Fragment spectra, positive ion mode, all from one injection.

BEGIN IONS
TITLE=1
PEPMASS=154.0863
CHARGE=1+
91.055 999 C7H7+ (loss of CH5NO2)
109.065 687 C7H9O+ (loss of CH3NO)
95.050 454 C6H7O+ (loss of C2H5NO)
81.070 442 C6H9+ (loss of C2H3NO2)
81.034 298 C5H5O+ (loss of C3H7NO)
71.050 235 C4H7O+ (loss of C4H5NO)
137.060 231 C8H9O2+ (loss of NH3)
109.029 151 C6H5O2+ (loss of C2H7N)
99.045 150 C5H7O2+ (loss of C3H5N)
137.024 134
137.071 109
127.039 104
119.049 88 C8H7O+ (loss of H2O + NH3)
79.055 84 C6H7+ (loss of C2H5NO2)
70.066 46 C4H8N+ (loss of C4H4O2)
127.087 41
85.065 39
85.029 30
END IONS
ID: The ion is C8H12NO2+. Retention time: 4.4 min.

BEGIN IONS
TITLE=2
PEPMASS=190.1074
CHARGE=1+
154.086 999 C8H12NO2+ (loss of 2 H2O)
172.097 697 C8H14NO3+ (loss of H2O)
144.102 401
101.060 100 C5H9O2+ (loss of C3H7NO2)
112.076 84 C6H10NO+ (loss of C2H6O3)
126.091 79 C7H12NO+ (loss of CH2O2 + H2O)
83.050 65 C5H7O+ (loss of C3H9NO3)
130.123 60
110.060 58 C6H8NO+ (loss of C2H8O3)
82.066 55 C5H8N+ (loss of C3H8O4)
111.044 50 C6H7O2+ (loss of C2H9NO2)
129.055 41
120.081 31
190.108 30 precursor
END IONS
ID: Level 3: related to the [M+H]+ ion of Afegostat, OCC1CNCC(O)C1O, with +C2H2O (+42.0106 Da). (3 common, 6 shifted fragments) That gives C8H15NO4 ([M+H]+). The link is tentative. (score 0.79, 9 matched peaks). Retention time: 4.4 min.

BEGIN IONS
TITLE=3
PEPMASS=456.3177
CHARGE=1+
244.166 999 C11H22N3O3+
70.066 571 C4H8N+
456.319 411 precursor
86.097 353 C5H12N+
84.081 271 C5H10N+
147.113 255 C6H15N2O2+
129.102 247 C6H13N2O+
72.081 198 C4H10N+
185.165 173 C10H21N2O+
226.155 162 C11H20N3O2+
130.086 152 C6H12NO2+
185.098 120
101.108 61 C5H13N2+
213.160 42 C11H21N2O2+
209.129 32
235.101 29
138.055 29
234.097 29
END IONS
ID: The ion is C22H42N5O5+. Retention time: 4.4 min.

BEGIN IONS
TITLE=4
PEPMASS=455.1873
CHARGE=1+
138.055 999 C7H8NO2+
234.097 841 C9H16NO6+
126.055 689 C6H8NO2+
144.066 440 C6H10NO3+
84.045 425 C4H6NO+
204.087 358 C8H14NO5+
216.087 332 C9H14NO5+
168.066 225 C8H10NO3+
186.076 206 C8H12NO4+
96.045 198 C5H6NO+
98.061 194 C5H8NO+
437.177 124 C17H29N2O11+ (loss of H2O)
72.045 111 C3H6NO+
455.183 105 precursor
252.108 96 C9H18NO7+
97.029 71 C5H5O2+
114.055 63 C5H8NO2+
70.066 51 C4H8N+
END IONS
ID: Ion C17H31N2O12+, likely [M+H]+ of C17H30N2O12; structure open. Class: Organooxygen compounds. Retention time: 4.6 min.

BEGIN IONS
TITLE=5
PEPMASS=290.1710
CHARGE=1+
131.082 999 C5H11N2O2+ (loss of C7H13NO3)
86.097 745 C5H12N+
159.077 730 C6H11N2O3+ (loss of C6H13NO2)
132.102 490 C6H14NO2+ (loss of C6H10N2O3)
86.061 471 C4H8NO+
74.061 458 C3H8NO+
113.071 344 C5H9N2O+ (loss of C7H15NO4)
96.045 162 C5H6NO+ (loss of C7H18N2O4)
70.066 161 C4H8N+
87.056 145 C3H7N2O+
272.160 139 C12H22N3O4+ (loss of H2O)
120.081 103 C8H10N+ (loss of C4H14N2O5)
84.081 86 C5H10N+
112.076 81 C6H10NO+ (loss of C6H14N2O4)
141.065 74 C6H9N2O2+ (loss of C6H15NO3)
84.045 59 C4H6NO+
204.134 58 C8H18N3O3+ (loss of C4H6O2)
129.103 57 C6H13N2O+ (loss of C6H11NO4)
END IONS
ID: Ion C12H24N3O5+, likely [M+H]+ of C12H23N3O5; structure open. Class: Carboxylic acids and derivatives. Retention time: 4.5 min.
Ranked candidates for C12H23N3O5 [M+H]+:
Gly-Thr-Leu, CC(C)CC(NC(=O)C(NC(=O)CN)C(C)O)C(=O)O: 0.12
Ser-Ala-Leu, CC(C)CC(NC(=O)C(C)NC(=O)C(N)CO)C(=O)O: 0.03
none of these: 0.85

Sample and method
Organism or sample type: Streptomyces pratensis
Mass spectrometer: Q Exactive
Study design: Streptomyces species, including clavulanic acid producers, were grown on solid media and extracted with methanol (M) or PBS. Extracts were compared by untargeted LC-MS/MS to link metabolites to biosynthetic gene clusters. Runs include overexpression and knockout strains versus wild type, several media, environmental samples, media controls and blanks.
Extract: PBS
Genotype: wild type
Medium: SY
Title: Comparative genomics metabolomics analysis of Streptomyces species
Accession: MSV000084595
